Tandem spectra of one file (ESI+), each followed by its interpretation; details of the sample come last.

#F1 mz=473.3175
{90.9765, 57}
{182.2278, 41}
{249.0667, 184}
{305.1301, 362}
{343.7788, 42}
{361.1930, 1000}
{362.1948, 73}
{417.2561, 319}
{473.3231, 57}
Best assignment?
C29H46O3P+; most likely C29H45O3P as [M+H]+. No structure assigned. Likely class: Benzene and substituted derivatives. Estimated probability 0.92. Elutes at 531 s.
Candidates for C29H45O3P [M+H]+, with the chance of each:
CC(C)(C)c1ccc(OP(C)(=O)Oc2ccc(C(C)(C)C)cc2C(C)(C)C)c(C(C)(C)C)c1: 0.25
bis(2,4-ditert-butylphenyl) methyl phosphite, COP(Oc1ccc(C(C)(C)C)cc1C(C)(C)C)Oc1ccc(C(C)(C)C)cc1C(C)(C)C: 0.14
Cc1cc(C(C)(C)C)c(OP(O)Oc2ccc(C(C)(C)C)cc2C(C)(C)C)c(C(C)(C)C)c1: 0.11
none of these: 0.50

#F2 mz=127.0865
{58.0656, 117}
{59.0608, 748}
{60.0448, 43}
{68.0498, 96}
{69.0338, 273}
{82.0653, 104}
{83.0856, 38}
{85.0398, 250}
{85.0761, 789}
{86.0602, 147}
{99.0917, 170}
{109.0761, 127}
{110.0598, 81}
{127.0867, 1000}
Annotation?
C6H11N2O+; most likely C6H10N2O as [M+H]+. No structure assigned. Estimated probability 0.92. Elutes at 537 s.
Candidates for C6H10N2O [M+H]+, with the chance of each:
2,4-dimethyl-4,5-dihydro-1H-pyrimidin-6-one, CC1=NC(C)CC(=O)N1: 0.45
2-methyl-1,4,5,6-tetrahydro-1,3-diazepin-7-one, CC1=NCCCC(=O)N1: 0.06
none of these: 0.49

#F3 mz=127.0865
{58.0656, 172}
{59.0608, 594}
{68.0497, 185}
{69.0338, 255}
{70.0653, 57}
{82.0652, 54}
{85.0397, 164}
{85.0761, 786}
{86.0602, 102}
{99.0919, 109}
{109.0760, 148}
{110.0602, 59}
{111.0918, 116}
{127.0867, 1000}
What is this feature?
C6H11N2O+; most likely C6H10N2O as [M+H]+. No structure assigned. Estimated probability 0.91. Elutes at 568 s.
Candidates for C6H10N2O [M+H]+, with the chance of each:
2,4-dimethyl-4,5-dihydro-1H-pyrimidin-6-one, CC1=NC(C)CC(=O)N1: 0.45
2-methyl-1,4,5,6-tetrahydro-1,3-diazepin-7-one, CC1=NCCCC(=O)N1: 0.06
none of these: 0.49

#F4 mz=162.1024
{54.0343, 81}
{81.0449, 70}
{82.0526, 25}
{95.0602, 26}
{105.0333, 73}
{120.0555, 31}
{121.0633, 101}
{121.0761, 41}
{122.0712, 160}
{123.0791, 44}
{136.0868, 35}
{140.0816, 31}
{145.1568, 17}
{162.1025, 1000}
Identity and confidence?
The ion is C9H12N3+. Estimated probability 0.97. Elutes at 572 s.

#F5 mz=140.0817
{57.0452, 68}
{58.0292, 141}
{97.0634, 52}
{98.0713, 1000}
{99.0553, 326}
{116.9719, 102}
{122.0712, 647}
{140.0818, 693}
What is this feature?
The ion is C6H10N3O+. Likely class: Organonitrogen compounds. Estimated probability 1.00. Elutes at 584 s.

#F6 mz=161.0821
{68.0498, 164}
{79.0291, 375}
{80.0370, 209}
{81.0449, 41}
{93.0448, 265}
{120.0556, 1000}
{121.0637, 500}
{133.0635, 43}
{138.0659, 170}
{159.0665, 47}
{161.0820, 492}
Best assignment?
The ion is C8H9N4+. Estimated probability 1.00. Elutes at 586 s.

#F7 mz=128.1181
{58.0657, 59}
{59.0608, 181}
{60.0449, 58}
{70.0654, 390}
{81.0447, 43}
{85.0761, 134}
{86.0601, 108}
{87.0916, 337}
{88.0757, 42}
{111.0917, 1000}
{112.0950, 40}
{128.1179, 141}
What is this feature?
The ion is C6H14N3+. Estimated probability 1.00. Elutes at 590 s.

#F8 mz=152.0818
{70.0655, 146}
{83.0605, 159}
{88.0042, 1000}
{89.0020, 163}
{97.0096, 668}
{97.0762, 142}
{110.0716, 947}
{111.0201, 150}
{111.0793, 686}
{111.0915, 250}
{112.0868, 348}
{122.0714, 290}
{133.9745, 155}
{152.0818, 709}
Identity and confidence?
The ion is C7H10N3O+. Estimated probability 0.98. Elutes at 590 s.

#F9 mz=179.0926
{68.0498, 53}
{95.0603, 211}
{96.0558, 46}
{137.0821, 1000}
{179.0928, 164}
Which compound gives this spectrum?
C8H11N4O+; most likely C8H10N4O as [M+H]+. No structure assigned. Estimated probability 0.90. Elutes at 592 s.

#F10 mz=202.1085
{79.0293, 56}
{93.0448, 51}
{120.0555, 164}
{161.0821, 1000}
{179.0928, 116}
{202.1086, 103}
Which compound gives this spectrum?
The ion is C10H12N5+. Estimated probability 1.00. Elutes at 599 s.

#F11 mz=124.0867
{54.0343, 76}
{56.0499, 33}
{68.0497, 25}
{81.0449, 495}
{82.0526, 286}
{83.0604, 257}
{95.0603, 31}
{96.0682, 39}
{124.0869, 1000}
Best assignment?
The ion is C6H10N3+. Estimated probability 1.00. Elutes at 605 s.

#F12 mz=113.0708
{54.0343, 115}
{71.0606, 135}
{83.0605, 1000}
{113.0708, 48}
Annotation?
C5H9N2O+; most likely C5H8N2O as [M+H]+. No structure assigned. Estimated probability 0.91. Elutes at 605 s.

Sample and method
Mass spectrometer: Q Exactive
Run type: blank
Title: SEED - Saliva Dataset
Repository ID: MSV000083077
